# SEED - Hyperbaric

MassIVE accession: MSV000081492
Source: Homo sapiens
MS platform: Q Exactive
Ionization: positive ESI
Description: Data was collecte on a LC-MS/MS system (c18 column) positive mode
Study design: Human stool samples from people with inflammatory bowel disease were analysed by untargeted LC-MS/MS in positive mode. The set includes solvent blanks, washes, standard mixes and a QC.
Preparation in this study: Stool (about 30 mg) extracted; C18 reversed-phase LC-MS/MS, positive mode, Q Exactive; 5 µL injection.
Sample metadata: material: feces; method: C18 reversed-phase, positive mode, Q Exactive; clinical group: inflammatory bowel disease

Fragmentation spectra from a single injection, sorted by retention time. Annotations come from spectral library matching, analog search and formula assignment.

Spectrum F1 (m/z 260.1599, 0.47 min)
Intense (>25%):
242.1499 [C11H20N3O3+ (H2O lost)]; 197.1284 [C10H17N2O2+ (CH5NO2 lost)]; 157.1337 [C8H17N2O+]; 86.0965 [C5H12N+]; 84.0809 [C5H10N+]
Moderate (5-25%):
243.1332 [C11H19N2O4+ (NH3 lost)]; 196.1444 [C10H18N3O+ (CH2O2 + H2O lost)]; 189.1233 [C8H17N2O3+ (C3H5NO lost)]; 185.1285 [C9H17N2O2+ (C2H5NO2 lost)]; 147.1128 [C6H15N2O2+]; 132.1019 [C6H14NO2+]; 129.1022 [C6H13N2O+]; 129.0658 [C5H9N2O2+]; 84.0445 [C4H6NO+]; 83.0605 [C4H7N2+]
Faint (<5%):
243.1726; 225.1239; 198.1317; 171.1128; 158.1373; 143.1179 [C7H15N2O+]; 130.0863; 115.0867; 101.1074; 101.0710; 87.0996; 72.0810; 69.0701
Ion C11H22N3O4+, likely [M+H]+ of C11H21N3O4; structure open. (p = 0.99)

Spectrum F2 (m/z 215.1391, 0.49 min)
Intense (>25%):
116.0706 [C5H10NO2+ from *N1CCCC1C(=O)O]; 72.0810 [C4H10N+ valine immonium]
Moderate (5-25%):
215.1392 [C10H19N2O3+ (precursor)]; 70.0654 [C4H8N+ pyrrolinium (proline/pyrrolidine immonium)]
Faint (<5%):
196.0968; 170.0368; 117.0740; 86.0965 [C5H12N+]; 73.0844; 55.0547 [C4H7+]
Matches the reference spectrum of Valylproline. Formula C10H18N2O3, ion [M+H]+, structure CC(C)C(N)C(=O)N1CCCC1C(=O)O. Belongs to Carboxylic acids and derivatives.

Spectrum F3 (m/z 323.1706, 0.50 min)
Intense (>25%):
306.1442 [C15H20N3O4+ (NH3 lost)]; 120.0808 [C8H10N+]
Moderate (5-25%):
305.1113; 159.0764 [C6H11N2O3+]; 129.1022 [C6H13N2O+]; 115.0866 [C5H11N2O+]; 72.0810 [C4H10N+]
Faint (<5%):
323.1683 [C15H23N4O4+ (precursor)]; 307.2000; 307.1474; 305.0761; 280.1651; 262.1547; 260.1389; 236.1280 [C13H18NO3+ (C2H5N3O lost)]; 225.0868; 176.1030; 165.0545; 136.0758; 121.0842; 116.0705; 113.0709; 110.0714; 100.0756; 86.0965; 84.0809 [C5H10N+]; 84.0443; 70.0654 [C4H8N+]
Ion C15H23N4O4+, likely [M+H]+ of C15H22N4O4; structure open. Likely class: Carboxylic acids and derivatives. (p = 0.96).
Structure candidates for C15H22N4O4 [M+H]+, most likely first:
- NC(=O)NCCCC(NC(=O)C(N)Cc1ccccc1)C(=O)O (in silico) (0.15)
- something else (0.85)

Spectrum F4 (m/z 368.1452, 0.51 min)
Intense (>25%):
207.1128 [C11H15N2O2+]; 203.1391; 187.0713 [C7H11N2O4+]; 182.0812 [C9H12NO3+]; 165.0547 [C9H9O3+]; 159.0765 [C6H11N2O3+]; 141.0658 [C6H9N2O2+]; 136.0757 [C8H10NO+]; 132.1019 [C6H14NO2+]; 120.0808 [C8H10N+]; 102.0550 [C4H8NO2+]; 72.0810 [C4H10N+]
Moderate (5-25%):
270.0097; 240.0550; 235.1078 [C12H15N2O3+]; 222.0441; 221.0769 [C7H13N2O6+]; 166.0861 [C9H12NO2+]; 162.0912 [C10H12NO+]; 157.1337 [C8H17N2O+]; 134.0447 [C4H8NO4+]; 124.0393 [C6H6NO2+]; 96.0444 [C5H6NO+]; 86.0965 [C5H12N+]; 84.0808 [C5H10N+]; 84.0444 [C4H6NO+]; 70.0654 [C4H8N+]; 60.0448 [C2H6NO+]
Ion C16H22N3O7+, likely [M+H]+ of C16H21N3O7; structure open. (p = 0.96)

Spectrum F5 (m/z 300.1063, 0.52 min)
Intense (>25%):
282.0966 [C13H16NO6+ (H2O lost)]; 264.0863 [C13H14NO5+ (2 H2O lost)]; 220.0608 [C11H10NO4+ (C2H8O3 lost)]; 208.0605 [C10H10NO4+ (C3H8O3 lost)]; 178.0500 [C9H8NO3+]; 167.0563; 70.0654 [C4H8N+]
Moderate (5-25%):
300.1070 [C13H18NO7+ (precursor)]; 276.0746; 246.0762 [C13H12NO4+ (3 H2O lost)]; 236.0919 [C12H14NO4+ (CH2O2 + H2O lost)]; 228.0660 [C13H10NO3+ (H8O4 lost)]; 204.0650 [C11H10NO3+ (C2H8O4 lost)]; 202.0508 [C11H8NO3+ (C2H10O4 lost)]; 190.0497 [C10H8NO3+]; 188.0339 [C10H6NO3+]; 187.1077; 174.0551 [C10H8NO2+]; 166.0860 [C9H12NO2+]; 166.0499 [C8H8NO3+]; 160.0394 [C9H6NO2+]; 153.0420 [C7H7NO3+•]; 129.1023; 120.0807 [C8H10N+]; 86.0965 [C5H12N+]; 84.0808 [C5H10N+]; 84.0445 [C4H6NO+]; 72.0810 [C4H10N+]
Ion C13H18NO7+, likely [M+H]+ of C13H17NO7; structure open. (p = 0.91)

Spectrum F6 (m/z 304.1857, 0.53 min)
Intense (>25%):
215.1391 [C10H19N2O3+ (C3H7NO2 lost)]; 187.1440 [C9H19N2O2+]; 157.1336 [C8H17N2O+]; 110.0712 [C5H8N3+]; 86.0965 [C5H12N+]
Moderate (5-25%):
286.1755 [C13H24N3O4+ (H2O lost)]; 188.1476; 185.1284 [C9H17N2O2+]; 143.1177 [C7H15N2O+]; 142.1227 [C8H16NO+]; 120.0655 [C4H10NO3+]; 111.0747; 101.0709 [C4H9N2O+]; 74.0602 [C3H8NO+]
Faint (<5%):
287.1020; 285.1341; 257.1394; 203.1391 [C9H19N2O3+]; 201.1236; 201.0868; 191.1024; 158.1371; 156.0767; 138.0661; 87.0997; 84.0808; 84.0445; 56.0499
Ion C13H26N3O5+, likely [M+H]+ of C13H25N3O5; structure open. (p = 0.97).
Structure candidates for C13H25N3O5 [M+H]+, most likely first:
- Leu-Ala-Thr, CC(C)CC(N)C(=O)NC(C)C(=O)NC(C(=O)O)C(C)O (0.11)
- something else (0.89)

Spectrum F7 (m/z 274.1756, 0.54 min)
Intense (>25%):
185.1284 [C9H17N2O2+ (C3H7NO2 lost)]; 157.1336 [C8H17N2O+]; 86.0965 [C5H12N+]
Moderate (5-25%):
161.0920 [C6H13N2O3+]; 129.1021 [C6H13N2O+]
Faint (<5%):
203.1389 [C9H19N2O3+ (C3H5NO lost)]; 186.1321; 161.1284; 158.1372; 144.1018; 110.0712; 102.0548; 90.0549; 87.0997; 84.0808 [C5H10N+]; 84.0445; 74.0603; 72.0810; 70.0654
Ion C12H24N3O4+, likely [M+H]+ of C12H23N3O4; structure open. Likely class: Polypeptides. (p = 0.98).
Structure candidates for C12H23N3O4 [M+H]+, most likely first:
- Ile-Ala-Ala, CCC(C)C(N)C(=O)NC(C)C(=O)NC(C)C(=O)O (0.15)
- Leu-Ala-Ala, CC(C)CC(N)C(=O)NC(C)C(=O)NC(C)C(=O)O (0.11)
- something else (0.74)

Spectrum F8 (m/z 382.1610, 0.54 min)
Intense (>25%):
249.1232 [C13H17N2O3+]; 129.1022 [C6H13N2O+]; 120.0808 [C8H10N+]
Moderate (5-25%):
277.1178 [C14H17N2O4+]; 235.1442 [C13H19N2O2+]; 217.0820 [C8H13N2O5+]; 186.0914 [C12H12NO+]; 156.0768 [C6H10N3O2+]; 136.0757 [C8H10NO+]; 121.0841; 110.0713 [C5H8N3+]; 106.0499 [C3H8NO3+]; 102.0549 [C4H8NO2+]; 86.0966 [C5H12N+]; 84.0809 [C5H10N+]; 84.0445 [C4H6NO+]; 72.0810 [C4H10N+]
Faint (<5%):
382.1629 [C17H24N3O7+ (precursor)]; 250.1268; 235.0933; 231.1136; 199.0711 [C8H11N2O4+]; 173.0920; 130.1059; 119.0815; 116.0704; 74.0602 [C3H8NO+]; 70.0654 [C4H8N+]
Ion C17H24N3O7+, likely [M+H]+ of C17H23N3O7; structure open. (p = 0.97).
Structure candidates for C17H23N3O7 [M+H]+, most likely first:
- Phe-Glu-Ser, NC(Cc1ccccc1)C(=O)NC(CCC(=O)O)C(=O)NC(CO)C(=O)O (0.24)
- Glu-Phe-Ser, NC(CCC(=O)O)C(=O)NC(Cc1ccccc1)C(=O)NC(CO)C(=O)O (0.10)
- something else (0.66)

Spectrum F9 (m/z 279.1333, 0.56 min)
Intense (>25%):
136.0757 [C8H10NO+ tyrosine immonium]; 116.0706 [C5H10NO2+ from *N1CCCC1C(=O)O]
Moderate (5-25%):
279.1333 [C14H19N2O4+ (precursor)]; 119.0492 [C8H7O+]; 70.0654 [C4H8N+ pyrrolinium (proline/pyrrolidine immonium)]
Faint (<5%):
262.1073 [C14H16NO4+ (NH3 lost)]; 147.0440 [C9H7O2+]; 137.0792; 121.0648 [C8H9O+]; 117.0740; 114.0550 [C5H8NO2+ from *N1CCCC1C(=O)O]; 91.0542 [C7H7+ benzyl/tropylium]
[M+H]+, C14H18N2O4, O=C(O)C1CCCN1C(=O)C(N)Cc1ccc(O)cc1, tyrosyl-proline [level 2]. (Organic acids and derivatives > Carboxylic acids and derivatives)

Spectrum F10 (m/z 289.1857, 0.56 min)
Intense (>25%):
272.1600 [C12H22N3O4+ (NH3 lost)]; 185.1648 [C10H21N2O+]; 113.0708 [C5H9N2O+]; 86.0964 [C5H12N+]; 72.0810 [C4H10N+]
Moderate (5-25%):
255.1336; 226.1550 [C11H20N3O2+ (CH5NO2 lost)]; 213.1596 [C11H21N2O2+ (CH4N2O2 lost)]; 209.1284 [C11H17N2O2+ (CH8N2O2 lost)]; 189.1233 [C8H17N2O3+]; 186.1682; 173.1284 [C8H17N2O2+]; 159.0765 [C6H11N2O3+]; 143.1178 [C7H15N2O+]; 141.0657 [C6H9N2O2+]; 132.1018 [C6H14NO2+]; 131.0814 [C5H11N2O2+]; 115.0865 [C5H11N2O+]; 87.0997; 70.0654 [C4H8N+]
Faint (<5%):
273.1636; 271.1072; 214.1629; 201.1232; 86.0601; 84.0808; 74.0602; 73.0843
Composition C12H25N4O4+; not identified further. (p = 0.99)

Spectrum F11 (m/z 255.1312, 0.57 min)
Intense (>25%):
255.1314 [C10H20N2NaO4+ (precursor)]; 211.1053 [C8H16N2NaO3+ (C2H4O lost)]; 142.0475 [C4H9NNaO3+]; 74.0603 [C3H8NO+]
Moderate (5-25%):
174.0220; 129.1023 [C6H13N2O+]; 110.0712; 105.9780; 86.0964 [C5H12N+]; 84.0808 [C5H10N+]; 72.0810 [C4H10N+]; 70.0654 [C4H8N+]; 56.0499 [C3H6N+]
Faint (<5%):
237.9661; 237.1594; 237.1230; 237.0867; 227.1391; 203.9776; 191.1181; 170.0924; 156.0770; 130.0862; 127.0393; 124.0866; 120.0806 [C8H10N+]; 109.0760; 98.0211
Ion C10H20N2NaO4+, likely [M+Na]+ of C10H20N2O4; structure open. Likely class: Carboxylic acids and derivatives. This ion alone may not settle the call. (p = 0.90)

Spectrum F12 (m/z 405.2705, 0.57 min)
Intense (>25%):
203.1391 [C9H19N2O3+]; 132.1019 [C6H14NO2+]; 86.0965 [C5H12N+]
Moderate (5-25%):
204.1425; 157.1336 [C8H17N2O+]
Faint (<5%):
185.1284 [C9H17N2O2+]; 158.1375; 133.1053; 72.0810
Composition C18H37N4O6+; not identified further. (p = 0.93)

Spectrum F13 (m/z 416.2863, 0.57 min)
Intense (>25%):
129.1021 [C6H13N2O+]; 84.0808 [C5H10N+]
Moderate (5-25%):
416.2869 [C19H38N5O5+ (precursor)]; 228.1705 [C11H22N3O2+]; 197.1648 [C11H21N2O+]; 189.1232 [C8H17N2O3+]; 183.1492 [C10H19N2O+]; 101.1073 [C5H13N2+]; 86.0965 [C5H12N+]; 72.0810 [C4H10N+]
Faint (<5%):
341.2546; 323.2439; 288.1909; 260.1967; 216.0980; 215.1392; 213.1597 [C11H21N2O2+]; 211.1441; 210.1599 [C11H20N3O+]; 185.1647; 157.1335; 147.1127 [C6H15N2O2+]; 130.1060; 130.0863; 116.0705; 110.0712; 85.0842; 70.0654 [C4H8N+]
Ion C19H38N5O5+, likely [M+H]+ of C19H37N5O5; structure open. (p = 0.97).
Structure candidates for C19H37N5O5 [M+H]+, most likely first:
- CC(NC(=O)C(NC(=O)C(NC(=O)C(N)CCCCN)C(C)C)C(C)C)C(=O)O (in silico) (0.19)
- something else (0.81)

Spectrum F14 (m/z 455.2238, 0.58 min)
Intense (>25%):
227.1139 [C9H15N4O3+]; 110.0713 [C5H8N3+]
Moderate (5-25%):
455.2246 [C19H31N6O7+ (precursor)]; 366.1771 [C16H24N5O5+ (C3H7NO2 lost)]; 348.1670 [C16H22N5O4+]; 253.1519; 225.1210; 209.1033 [C9H13N4O2+]; 201.1232 [C9H17N2O3+]; 156.0768 [C6H10N3O2+]; 86.0965 [C5H12N+]
Faint (<5%):
437.2158; 340.1978; 251.1510 [C12H19N4O2+]; 234.1232; 233.1471; 228.1173; 183.1127; 181.1080; 166.0612; 141.1020; 138.0661 [C6H8N3O+]; 132.1018; 120.0808; 111.0746; 84.0809; 74.0602; 70.0654
Ion C19H31N6O7+, likely [M+H]+ of C19H30N6O7; structure open. Likely class: Polypeptides. (p = 0.96).
Structure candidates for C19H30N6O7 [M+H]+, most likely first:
- CC(C)CC(NC(=O)C(N)CC(=O)O)C(=O)NC(Cc1cnc[nH]1)C(=O)NC(C)C(=O)O (in silico) (0.08)
- CCC(C)C(NC(=O)C(N)CC(=O)O)C(=O)NC(Cc1cnc[nH]1)C(=O)NC(C)C(=O)O (in silico) (0.06)
- something else (0.86)

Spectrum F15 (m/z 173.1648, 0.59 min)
Intense (>25%):
156.1383 [C9H18NO+ (NH3 lost)]; 72.0810 [C4H10N+]
Moderate (5-25%):
173.1648 [C9H21N2O+ (precursor)]; 157.1418; 114.0913 [C6H12NO+ (C3H9N lost)]; 85.0648 [C5H9O+ (C4H12N2 lost)]; 57.0703 [C4H9+]
Faint (<5%):
150.0143; 132.1019; 115.0753; 102.0913; 89.1073; 86.0965; 84.0808; 73.0844
Ion C9H21N2O+, likely [M+H]+ of C9H20N2O; structure open. (p = 0.99)

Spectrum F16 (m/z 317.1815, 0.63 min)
Intense (>25%):
186.0873 [C7H12N3O3+]; 158.0925 [C6H12N3O2+]; 141.0658 [C6H9N2O2+]; 132.1019 [C6H14NO2+]; 124.0393 [C6H6NO2+]; 86.0965 [C5H12N+]
Moderate (5-25%):
283.1282; 254.1496 [C12H20N3O3+ (CH5NO2 lost)]; 241.1180 [C11H17N2O4+ (C2H8N2O lost)]; 237.1234 [C12H17N2O3+ (CH8N2O2 lost)]; 203.1391 [C9H19N2O3+]; 169.0608 [C7H9N2O3+]; 159.0767 [C6H11N2O3+]; 129.0658 [C5H9N2O2+]; 116.0706 [C5H10NO2+]; 115.0502 [C4H7N2O2+]; 113.0709 [C5H9N2O+]; 99.0552 [C4H7N2O+]; 98.0236 [C4H4NO2+]; 88.0393 [C3H6NO2+]; 87.0553 [C3H7N2O+]
Faint (<5%):
299.1708 [C13H23N4O4+ (H2O lost)]; 213.1233; 201.1233 [C9H17N2O3+]; 173.1286 [C8H17N2O2+]; 157.1336 [C8H17N2O+]; 72.0810; 70.0653 [C4H8N+]
Ion C13H25N4O5+, likely [M+H]+ of C13H24N4O5; structure open. Likely class: Polypeptides. (p = 0.99).
Structure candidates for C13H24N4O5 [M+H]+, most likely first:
- Asn-Ala-Ile, CCC(C)C(NC(=O)C(C)NC(=O)C(N)CC(N)=O)C(=O)O (0.11)
- Asn-Ala-Leu, CC(C)CC(NC(=O)C(C)NC(=O)C(N)CC(N)=O)C(=O)O (0.11)
- something else (0.78)

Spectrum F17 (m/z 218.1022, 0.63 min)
Intense (>25%):
148.0604 [C5H10NO4+ (C4H6O lost)]; 130.0499 [C5H8NO3+ (C4H8O2 lost)]; 102.0549 [C4H8NO2+]; 84.0445 [C4H6NO+]
Moderate (5-25%):
172.1332; 132.1018 [C6H14NO2+ (C3H2O3 lost)]; 86.0964 [C5H12N+]; 84.0808 [C5H10N+]; 72.0810 [C4H10N+]; 71.0494 [C4H7O+]; 60.0448 [C2H6NO+]
Faint (<5%):
201.0654; 177.0365; 173.1276; 172.0981; 168.0309; 159.1133; 158.1176; 134.0600; 131.0539; 129.1021; 120.0808; 116.0706; 112.1119; 110.0715; 74.0603; 70.0655; 56.0500
Ion C9H16NO5+, likely [M+H]+ of C9H15NO5; structure open. Likely class: Carboxylic acids and derivatives. (p = 0.97).
Structure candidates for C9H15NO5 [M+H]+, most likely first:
- 2-(butanoylamino)pentanedioic acid, CCCC(=O)NC(CCC(=O)O)C(=O)O (0.43)
- something else (0.57)

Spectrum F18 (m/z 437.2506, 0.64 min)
Intense (>25%):
251.1501 [C12H19N4O2+]; 223.1555 [C11H19N4O+]; 178.1339 [C10H16N3+]; 110.0713 [C5H8N3+]
Moderate (5-25%):
437.2512 [C20H33N6O5+ (precursor)]; 252.1530; 234.1237 [C12H16N3O2+]; 224.1587; 206.1289 [C11H16N3O+]; 187.1077 [C8H15N2O3+]; 176.1029 [C6H14N3O3+]; 159.0764 [C6H11N2O3+]; 138.0661 [C6H8N3O+]; 120.0808 [C8H10N+]; 86.0965 [C5H12N+]; 70.0654 [C4H8N+]
Faint (<5%):
306.1439; 300.1906; 262.1188; 217.0974; 175.0867; 166.0610; 130.0650; 129.1022; 115.0865; 113.0709; 111.0746; 84.0808
Ion C20H33N6O5+, likely [M+H]+ of C20H32N6O5; structure open. Likely class: Polypeptides. (p = 0.97).
Structure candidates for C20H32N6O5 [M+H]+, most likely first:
- CCC(C)C(NC(=O)C(N)Cc1cnc[nH]1)C(=O)N1CCCC1C(=O)NC(C)C(=O)O (in silico) (0.09)
- CC(C)CC(NC(=O)C(N)Cc1cnc[nH]1)C(=O)N1CCCC1C(=O)NC(C)C(=O)O (in silico) (0.04)
- something else (0.87)

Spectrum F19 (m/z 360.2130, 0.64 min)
Intense (>25%):
213.1597 [C11H21N2O2+]; 185.1649 [C10H21N2O+]; 86.0965 [C5H12N+]; 72.0810 [C4H10N+]
Moderate (5-25%):
261.1442 [C11H21N2O5+ (C5H9NO lost)]; 148.0604 [C5H10NO4+]; 129.1022 [C6H13N2O+]; 116.0706 [C5H10NO2+]; 110.0712 [C5H8N3+]; 84.0809 [C5H10N+]; 70.0654 [C4H8N+]
Faint (<5%):
247.1283; 230.0780; 201.1234; 199.1801; 186.1682; 143.1180; 139.0586; 138.0551 [C7H8NO2+]; 136.0756; 130.0499 [C5H8NO3+]; 117.0739; 102.0549; 88.0393; 87.0999; 84.0445; 73.0842; 55.0547
Ion C16H30N3O6+, likely [M+H]+ of C16H29N3O6; structure open. (p = 0.95).
Structure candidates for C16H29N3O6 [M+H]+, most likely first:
- Ile-Val-Glu, CCC(C)C(N)C(=O)NC(C(=O)NC(CCC(=O)O)C(=O)O)C(C)C (0.48)
- Leu-Val-Glu, CC(C)CC(N)C(=O)NC(C(=O)NC(CCC(=O)O)C(=O)O)C(C)C (0.06)
- Val-Ile-Glu, CCC(C)C(NC(=O)C(N)C(C)C)C(=O)NC(CCC(=O)O)C(=O)O (0.04)
- something else (0.42)

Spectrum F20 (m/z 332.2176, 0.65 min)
Intense (>25%):
185.1648 [C10H21N2O+]; 86.0965 [C5H12N+]; 72.0810 [C4H10N+]
Moderate (5-25%):
215.1392 [C10H19N2O3+]; 213.1597 [C11H21N2O2+]; 199.1804 [C11H23N2O+]; 186.1236 [C8H16N3O2+]; 152.0818 [C7H10N3O+]; 120.0654 [C4H10NO3+]; 110.0712 [C5H8N3+]
Faint (<5%):
314.2072 [C15H28N3O4+ (H2O lost)]; 233.1495 [C10H21N2O4+ (C5H9NO lost)]; 229.1180; 214.1627; 214.1187; 187.1274; 186.1682; 180.0768 [C8H10N3O2+]; 169.0973; 143.1180; 141.1022; 130.0501; 127.0864; 87.0997; 84.0808; 74.0602; 73.0843; 55.0547
Ion C15H30N3O5+, likely [M+H]+ of C15H29N3O5; structure open. (p = 0.98).
Structure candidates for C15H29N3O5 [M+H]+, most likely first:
- Leu-Val-Thr, CC(C)CC(N)C(=O)NC(C(=O)NC(C(=O)O)C(C)O)C(C)C (0.09)
- Ile-Val-Thr, CCC(C)C(N)C(=O)NC(C(=O)NC(C(=O)O)C(C)O)C(C)C (0.03)
- something else (0.88)
